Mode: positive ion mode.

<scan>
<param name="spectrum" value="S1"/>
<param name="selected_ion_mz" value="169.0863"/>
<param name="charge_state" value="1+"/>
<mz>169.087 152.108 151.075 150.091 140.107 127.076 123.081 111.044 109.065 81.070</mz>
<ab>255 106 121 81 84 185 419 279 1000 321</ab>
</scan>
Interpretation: Composition C9H13O3+; not identified further. Confidence 1.00. Retention 132 s.
Peak formulas, by exact mass: m/z 81.070 C6H9+ (loss of C3H4O3); m/z 109.065 C7H9O+ (loss of C2H4O2); m/z 111.044 C6H7O2+ (loss of C3H6O); m/z 123.081 C8H11O+ (loss of CH2O2); m/z 127.076 C7H11O2+ (loss of C2H2O); m/z 151.075 C9H11O2+ (loss of H2O); m/z 169.087 C9H13O3+ (precursor)

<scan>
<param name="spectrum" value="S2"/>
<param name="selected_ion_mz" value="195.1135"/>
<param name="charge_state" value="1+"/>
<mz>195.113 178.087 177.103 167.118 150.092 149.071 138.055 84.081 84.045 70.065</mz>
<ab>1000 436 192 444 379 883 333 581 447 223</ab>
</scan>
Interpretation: Composition C10H15N2O2+; not identified further. Confidence 0.92. Retention 133 s.
Peak formulas, by exact mass: m/z 70.065 C4H8N+ (loss of C6H7NO2); m/z 84.045 C4H6NO+ (loss of C6H9NO); m/z 84.081 C5H10N+ (loss of C5H5NO2); m/z 138.055 C7H8NO2+ (loss of C3H7N); m/z 149.071 C8H9N2O+ (loss of C2H6O); m/z 150.092 C9H12NO+ (loss of CH3NO); m/z 167.118 C9H15N2O+ (loss of CO); m/z 177.103 C10H13N2O+ (loss of H2O); m/z 178.087 C10H12NO2+ (loss of NH3); m/z 195.113 C10H15N2O2+ (precursor)

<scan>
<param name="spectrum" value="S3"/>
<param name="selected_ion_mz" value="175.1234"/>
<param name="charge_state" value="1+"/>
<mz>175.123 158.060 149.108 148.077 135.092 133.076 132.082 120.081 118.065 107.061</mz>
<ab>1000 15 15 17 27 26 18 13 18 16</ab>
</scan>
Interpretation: Composition C11H15N2+; not identified further. Confidence 0.96. Retention 131 s.
Peak formulas, by exact mass: m/z 107.061 C6H7N2+ (loss of C5H8); m/z 118.065 C8H8N+ (loss of C3H7N); m/z 120.081 C8H10N+ (loss of C3H5N); m/z 132.082 C9H10N+ (loss of C2H5N); m/z 133.076 C8H9N2+ (loss of C3H6); m/z 135.092 C8H11N2+ (loss of C3H4); m/z 149.108 C9H13N2+ (loss of C2H2); m/z 175.123 C11H15N2+ (precursor)

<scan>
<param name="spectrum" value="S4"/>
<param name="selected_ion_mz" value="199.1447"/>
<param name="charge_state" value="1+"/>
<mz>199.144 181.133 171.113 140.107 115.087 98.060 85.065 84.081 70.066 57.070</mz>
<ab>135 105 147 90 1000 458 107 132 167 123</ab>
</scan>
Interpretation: Composition C10H19N2O2+; not identified further. Confidence 0.99. Retention 131 s.
Peak formulas, by exact mass: m/z 57.070 C4H9+ (loss of C6H10N2O2); m/z 70.066 C4H8N+ (loss of C6H11NO2); m/z 84.081 C5H10N+ (loss of C5H9NO2); m/z 85.065 C5H9O+ (loss of C5H10N2O); m/z 98.060 C5H8NO+ (loss of C5H11NO); m/z 115.087 C5H11N2O+ (loss of C5H8O); m/z 140.107 C8H14NO+ (loss of C2H5NO); m/z 171.113 C8H15N2O2+ (loss of C2H4); m/z 181.133 C10H17N2O+ (loss of H2O); m/z 199.144 C10H19N2O2+ (precursor)

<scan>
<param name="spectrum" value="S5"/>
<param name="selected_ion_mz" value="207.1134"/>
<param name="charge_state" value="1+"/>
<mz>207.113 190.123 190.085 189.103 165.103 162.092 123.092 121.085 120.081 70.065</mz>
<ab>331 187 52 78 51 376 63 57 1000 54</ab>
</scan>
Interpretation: Composition C11H15N2O2+; not identified further. Confidence 1.00. Retention 131 s.
Peak formulas, by exact mass: m/z 70.065 C4H8N+ (loss of C7H7NO2); m/z 120.081 C8H10N+ (loss of C3H5NO2); m/z 123.092 C7H11N2+ (loss of C4H4O2); m/z 162.092 C10H12NO+ (loss of CH3NO); m/z 165.103 C9H13N2O+ (loss of C2H2O); m/z 189.103 C11H13N2O+ (loss of H2O); m/z 207.113 C11H15N2O2+ (precursor)
Structure candidates for C11H14N2O2 [M+H]+, most likely first: 2-acetamido-3-phenylpropanamide, CC(=O)NC(Cc1ccccc1)C(N)=O 11%; other 89%

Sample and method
Sample origin: Homo sapiens
MS platform: Q Exactive
Method: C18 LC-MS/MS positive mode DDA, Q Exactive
Material: tooth crown (enamel and dentin)
Treatment: hydrogen peroxide bleaching
Data set: phase 3 300 human teeth samples
Tags: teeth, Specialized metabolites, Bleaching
